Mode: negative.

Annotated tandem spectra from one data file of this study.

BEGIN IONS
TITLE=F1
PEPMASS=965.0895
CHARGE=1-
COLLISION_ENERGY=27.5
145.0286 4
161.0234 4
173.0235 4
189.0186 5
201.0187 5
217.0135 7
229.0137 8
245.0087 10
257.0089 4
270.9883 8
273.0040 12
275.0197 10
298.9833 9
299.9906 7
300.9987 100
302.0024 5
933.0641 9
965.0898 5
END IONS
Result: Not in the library, but it fragments like Chebulagic acid (O=C(O)CC1C(=O)OC2C3COC(=O)c4cc(O)c(O)c(O)c4-c4c(cc(O)c(O)c4O)C(=O)OC2C(OC(=O)c2cc(O)c(O)c4c2C1C(O)C(=O)O4)C(OC(=O)c1cc(O)c(O)c(O)c1)O3) offset by +12.0000 = +C. Ion C42H29O27-, neutral C42H30O27. The formula is firmer than the structure.
Peaks: 965.0898: precursor; 275.0197: C13H7O7-; 145.0286: C9H5O2-

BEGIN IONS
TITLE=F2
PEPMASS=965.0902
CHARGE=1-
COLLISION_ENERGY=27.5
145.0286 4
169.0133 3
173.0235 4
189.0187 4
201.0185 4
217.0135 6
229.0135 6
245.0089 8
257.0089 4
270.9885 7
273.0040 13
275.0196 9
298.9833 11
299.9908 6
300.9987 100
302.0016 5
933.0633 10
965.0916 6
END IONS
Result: Ion C42H29O27-, likely [M-H]- of C42H30O27; structure open. Class: Tannins. (p = 0.92).
Peaks: 965.0916: precursor; 933.0633: C41H25O26- (CH4O lost); 275.0196: C13H7O7-; 145.0286: C9H5O2-

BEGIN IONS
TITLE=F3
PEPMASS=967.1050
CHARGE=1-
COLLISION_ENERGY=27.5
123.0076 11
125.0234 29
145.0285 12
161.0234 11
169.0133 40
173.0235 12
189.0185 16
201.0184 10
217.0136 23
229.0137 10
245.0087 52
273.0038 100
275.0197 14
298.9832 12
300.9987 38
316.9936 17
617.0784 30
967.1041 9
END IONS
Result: Ion C42H31O27-, likely [M-H]- of C42H32O27; structure open. Class: Tannins. (p = 0.97).
Peaks: 967.1041: precursor; 617.0784: C27H21O17-; 275.0197: C13H7O7-; 169.0133: C7H5O5-

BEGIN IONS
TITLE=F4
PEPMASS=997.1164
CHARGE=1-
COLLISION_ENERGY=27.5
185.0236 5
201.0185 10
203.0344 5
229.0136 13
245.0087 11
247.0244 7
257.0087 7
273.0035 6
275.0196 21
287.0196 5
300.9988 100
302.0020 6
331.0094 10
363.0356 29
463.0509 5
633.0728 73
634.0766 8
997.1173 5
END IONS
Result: Ion formula C43H33O28-; adduct and structure open. Class: Tannins. (p = 0.99).
Peaks: 997.1173: precursor; 633.0728: C27H21O18-; 463.0509: C20H15O13-; 363.0356: C16H11O10-; 275.0196: C13H7O7-; 247.0244: C12H7O6-; 203.0344: C11H7O4-

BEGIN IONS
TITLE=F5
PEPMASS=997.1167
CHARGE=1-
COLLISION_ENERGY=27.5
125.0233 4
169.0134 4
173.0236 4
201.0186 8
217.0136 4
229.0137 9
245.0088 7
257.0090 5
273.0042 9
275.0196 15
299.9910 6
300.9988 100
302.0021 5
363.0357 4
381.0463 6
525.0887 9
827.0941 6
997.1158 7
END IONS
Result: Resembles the [M-H]- spectrum of Chebulagic acid (O=C(O)CC1C(=O)OC2C3COC(=O)c4cc(O)c(O)c(O)c4-c4c(cc(O)c(O)c4O)C(=O)OC2C(OC(=O)c2cc(O)c(O)c4c2C1C(O)C(=O)O4)C(OC(=O)c1cc(O)c(O)c(O)c1)O3, m/z 953.0902); the precursor differs by +C2H4O. Likely C43H34O28, observed as [M-H]-. The scaffold is a hypothesis.
Peaks: 997.1158: precursor; 381.0463: C16H13O11-; 363.0357: C16H11O10-; 275.0196: C13H7O7-; 169.0134: C7H5O5-

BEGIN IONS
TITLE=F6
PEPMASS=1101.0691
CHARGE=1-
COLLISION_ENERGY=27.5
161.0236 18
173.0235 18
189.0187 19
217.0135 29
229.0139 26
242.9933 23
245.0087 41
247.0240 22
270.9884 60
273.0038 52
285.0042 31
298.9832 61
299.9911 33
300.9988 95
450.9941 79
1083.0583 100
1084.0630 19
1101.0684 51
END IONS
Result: Ion C48H29O31-, likely [M-H]- of C48H30O31; structure open. Class: Tannins. (p = 0.94).
Peaks: 1101.0684: precursor; 1083.0583: C48H27O30- (H2O lost); 247.0240: C12H7O6-; 161.0236: C9H5O3-

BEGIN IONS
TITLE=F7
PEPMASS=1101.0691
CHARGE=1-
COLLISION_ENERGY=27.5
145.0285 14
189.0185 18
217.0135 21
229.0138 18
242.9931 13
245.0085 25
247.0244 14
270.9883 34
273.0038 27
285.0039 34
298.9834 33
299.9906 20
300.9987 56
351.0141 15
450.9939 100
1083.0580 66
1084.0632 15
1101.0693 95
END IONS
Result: Ion C48H29O31-, likely [M-H]- of C48H30O31; structure open. Class: Tannins. (p = 0.94).
Peaks: 1101.0693: precursor; 1083.0580: C48H27O30- (H2O lost); 247.0244: C12H7O6-
